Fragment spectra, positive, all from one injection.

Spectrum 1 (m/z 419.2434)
m/z 57.070; 748 (C4H9+) / 67.055; 735 (C5H7+) / 69.070; 1136 (C5H9+) / 81.070; 2322 (C6H9+) / 83.086; 1285 (C6H11+) / 95.086; 2812 (C7H11+) / 97.101; 1598 (C7H13+) / 107.086; 819 (C8H11+) / 109.102; 1959 (C8H13+) / 123.117; 1523 (C9H15+) / 155.011; 938 / 197.082; 10000 (C10H13O4+) / 198.085; 994 / 231.102; 787 (C14H15O3+).
Call: Composition C24H35O6+; not identified further. Likely class: Prenol lipids. Observed at 318 s.

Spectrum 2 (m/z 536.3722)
m/z 60.081; 590 (C3H10N+) / 86.097; 2006 (C5H12N+) / 104.107; 9653 (C5H14NO+) / 105.111; 443 / 125.000; 743 (C2H6O4P+) / 184.074; 10000 (C5H15NO4P+) / 185.077; 500 / 536.373; 667 (C27H55NO7P+ (precursor)).
Call: Lipid: LPC 19:1 (C27H54NO7P, [M+H]+). Observed at 319 s.

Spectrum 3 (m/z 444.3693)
m/z 60.081; 1006 (C3H10N+) / 85.029; 10000 (C4H5O2+) / 86.032; 427 / 145.050; 617 (C6H9O4+) / 149.097; 422 (C10H13O+) / 165.091; 2042 (C10H13O2+) / 166.095; 479 / 444.369; 4209 (C25H50NO5+ (precursor)).
Call: Lipid: CAR 18:0;O (C25H49NO5, [M+H]+). Observed at 319 s.

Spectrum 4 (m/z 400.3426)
m/z 60.081; 1187 (C3H10N+) / 85.029; 10000 (C4H5O2+) / 86.032; 453 / 341.269; 413 (C20H37O4+) / 400.343; 2954 (C23H46NO4+ (precursor)).
Call: Composition C23H46NO4+; not identified further. Likely class: Fatty Acyls. Observed at 320 s.

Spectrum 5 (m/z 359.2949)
m/z 67.055; 1984 (C5H7+) / 81.070; 8716 (C6H9+) / 93.070; 2827 (C7H9+) / 95.086; 10000 (C7H11+) / 107.086; 4363 (C8H11+) / 109.102; 6484 (C8H13+) / 121.102; 7285 (C9H13+) / 123.117; 2333 (C9H15+) / 135.117; 9937 (C10H15+) / 149.133; 8921 (C11H17+) / 163.148; 4758 (C12H19+) / 177.164; 2496 (C13H21+) / 195.139; 3059 (C12H19O2+) / 359.295; 6836 (C24H39O2+ (precursor)).
Call: Level 2: Lithocholic acid | C24H40O3 | [M+H-H2O]+ | CC(CCC(=O)O)C1CCC2C3CCC4CC(O)CCC4(C)C3CCC12C. Belongs to Lipids and lipid-like molecules / Steroids and steroid derivatives. Observed at 321 s.

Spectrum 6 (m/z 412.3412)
m/z 60.081; 1031 (C3H10N+) / 71.086; 491 (C5H11+) / 84.081; 1034 (C5H10N+) / 85.029; 10000 (C4H5O2+) / 86.097; 616 (C5H12N+) / 89.060; 519 / 99.044; 631 (C5H7O2+) / 121.065; 577 (C8H9O+) / 130.050; 728 (C5H8NO3+) / 132.102; 500 (C6H14NO2+) / 165.091; 473 (C10H13O2+) / 271.154; 925 / 353.269; 701 (C21H37O4+) / 412.343; 4019 (C24H46NO4+ (precursor)).
Call: acylcarnitine; CAR 17:1; C24H45NO4; [M+H]+. Observed at 323 s.

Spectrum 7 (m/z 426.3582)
m/z 60.081; 1249 (C3H10N+) / 85.029; 10000 (C4H5O2+) / 86.032; 425 / 426.358; 2969 (C25H48NO4+ (precursor)).
Call: Composition C25H48NO4+; not identified further. Likely class: Fatty Acyls. Observed at 324 s.

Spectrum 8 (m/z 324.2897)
m/z 57.070; 10000 (C4H9+) / 62.060; 9351 (C2H8NO+) / 69.070; 7314 (C5H9+) / 71.086; 8936 (C5H11+) / 81.070; 6484 (C6H9+) / 83.086; 6895 (C6H11+) / 85.101; 6133 (C6H13+) / 95.086; 6680 (C7H11+) / 97.101; 6362 (C7H13+) / 121.102; 4961 (C9H13+) / 135.117; 6045 (C10H15+) / 149.133; 5244 (C11H17+) / 247.242; 6753 (C18H31+) / 265.253; 6157 (C18H33O+).
Call: Fragments are those of a N-acylethanolamine. Mass fits NAE 18:2, C20H37NO2, as [M+H]+. Double-bond position and branching are not determined. Observed at 325 s.

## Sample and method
Sample origin: Mus musculus
Mass spectrometer: Q-Exactive
Preparation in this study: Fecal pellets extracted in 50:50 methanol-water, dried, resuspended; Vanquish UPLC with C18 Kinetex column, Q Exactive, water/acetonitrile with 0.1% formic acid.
This injection: material: feces
Study: assorted dataset
